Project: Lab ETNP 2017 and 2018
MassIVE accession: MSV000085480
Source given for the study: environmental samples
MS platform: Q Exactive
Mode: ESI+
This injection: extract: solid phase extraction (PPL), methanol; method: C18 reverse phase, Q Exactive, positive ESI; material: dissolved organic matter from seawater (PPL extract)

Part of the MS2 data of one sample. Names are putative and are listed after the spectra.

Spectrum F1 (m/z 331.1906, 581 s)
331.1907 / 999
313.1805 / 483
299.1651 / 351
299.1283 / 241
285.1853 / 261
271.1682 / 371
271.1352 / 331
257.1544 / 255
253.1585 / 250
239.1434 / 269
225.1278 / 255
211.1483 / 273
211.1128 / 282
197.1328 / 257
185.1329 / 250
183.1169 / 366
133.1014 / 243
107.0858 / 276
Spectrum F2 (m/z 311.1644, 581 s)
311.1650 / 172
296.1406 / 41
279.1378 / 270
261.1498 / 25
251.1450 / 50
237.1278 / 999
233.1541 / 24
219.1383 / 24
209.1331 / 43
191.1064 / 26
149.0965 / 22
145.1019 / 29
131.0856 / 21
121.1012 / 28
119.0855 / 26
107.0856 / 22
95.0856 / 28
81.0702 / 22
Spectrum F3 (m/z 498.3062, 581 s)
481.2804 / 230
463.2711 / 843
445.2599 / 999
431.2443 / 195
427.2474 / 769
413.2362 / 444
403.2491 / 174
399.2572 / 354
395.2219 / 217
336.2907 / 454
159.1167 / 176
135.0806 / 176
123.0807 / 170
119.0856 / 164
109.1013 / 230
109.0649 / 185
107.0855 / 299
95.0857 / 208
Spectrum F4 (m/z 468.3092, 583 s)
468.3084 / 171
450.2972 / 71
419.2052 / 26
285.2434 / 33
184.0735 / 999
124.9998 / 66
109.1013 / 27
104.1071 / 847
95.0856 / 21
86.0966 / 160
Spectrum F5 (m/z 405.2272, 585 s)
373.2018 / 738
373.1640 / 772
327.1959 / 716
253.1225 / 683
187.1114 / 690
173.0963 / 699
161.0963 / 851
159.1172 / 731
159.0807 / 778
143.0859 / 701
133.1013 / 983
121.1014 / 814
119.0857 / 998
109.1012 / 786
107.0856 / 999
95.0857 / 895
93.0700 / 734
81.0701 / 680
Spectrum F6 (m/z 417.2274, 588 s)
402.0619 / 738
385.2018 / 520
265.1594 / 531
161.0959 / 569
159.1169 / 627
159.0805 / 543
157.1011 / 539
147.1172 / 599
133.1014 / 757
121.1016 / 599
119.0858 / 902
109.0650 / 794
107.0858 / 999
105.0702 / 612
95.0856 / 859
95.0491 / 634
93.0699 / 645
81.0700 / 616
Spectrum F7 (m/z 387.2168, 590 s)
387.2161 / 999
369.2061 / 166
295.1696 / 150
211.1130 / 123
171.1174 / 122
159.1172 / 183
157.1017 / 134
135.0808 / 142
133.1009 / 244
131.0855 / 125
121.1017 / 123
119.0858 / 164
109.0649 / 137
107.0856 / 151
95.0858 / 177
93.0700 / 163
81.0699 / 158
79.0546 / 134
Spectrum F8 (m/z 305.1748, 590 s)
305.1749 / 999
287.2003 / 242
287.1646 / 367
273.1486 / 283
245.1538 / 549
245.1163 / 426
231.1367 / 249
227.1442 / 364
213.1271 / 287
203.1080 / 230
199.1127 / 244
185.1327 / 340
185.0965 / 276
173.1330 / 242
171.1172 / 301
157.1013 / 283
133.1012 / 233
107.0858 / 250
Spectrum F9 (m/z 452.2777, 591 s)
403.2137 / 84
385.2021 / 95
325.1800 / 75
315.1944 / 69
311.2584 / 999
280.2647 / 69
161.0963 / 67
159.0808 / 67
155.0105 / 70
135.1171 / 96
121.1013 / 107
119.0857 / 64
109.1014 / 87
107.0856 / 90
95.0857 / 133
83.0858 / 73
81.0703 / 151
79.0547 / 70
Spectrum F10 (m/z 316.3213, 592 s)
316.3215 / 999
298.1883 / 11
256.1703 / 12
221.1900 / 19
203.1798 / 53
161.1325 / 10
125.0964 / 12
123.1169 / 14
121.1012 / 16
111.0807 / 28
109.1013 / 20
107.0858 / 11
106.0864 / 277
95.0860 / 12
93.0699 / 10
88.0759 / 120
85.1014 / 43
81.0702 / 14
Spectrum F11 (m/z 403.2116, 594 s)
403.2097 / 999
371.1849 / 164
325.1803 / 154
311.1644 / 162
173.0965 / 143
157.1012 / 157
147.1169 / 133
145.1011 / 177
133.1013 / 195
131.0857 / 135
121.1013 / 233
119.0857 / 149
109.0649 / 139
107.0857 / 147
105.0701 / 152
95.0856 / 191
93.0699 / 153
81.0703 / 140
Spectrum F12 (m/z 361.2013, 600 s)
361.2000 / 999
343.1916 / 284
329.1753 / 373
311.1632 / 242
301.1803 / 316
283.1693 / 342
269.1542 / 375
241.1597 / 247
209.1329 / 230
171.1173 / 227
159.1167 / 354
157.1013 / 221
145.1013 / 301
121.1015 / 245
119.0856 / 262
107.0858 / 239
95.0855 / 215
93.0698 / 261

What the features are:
F1 (331.1906): The ion is C20H27O4+.
F2 (311.1644): The ion is C20H23O3+.
F3 (498.3062): The ion is C26H44NO8+.
F4 (468.3092): Fragments are those of a lysophosphatidylcholine. Mass fits LPC 14:0, C22H46NO7P, as [M+H]+.
F5 (405.2272): The ion is C23H33O6+.
F6 (417.2274): The ion is C24H33O6+.
F7 (387.2168): The ion is C23H31O5+.
F8 (305.1748): The ion is C18H25O4+.
F9 (452.2777): lysophosphatidylethanolamine; LPE 16:1; C21H42NO7P; [M+H]+.
F10 (316.3213): The ion is C19H42NO2+.
F11 (403.2116): The ion is C23H31O6+.
F12 (361.2013): Best ion formula, uncertain: C21H29O5+.
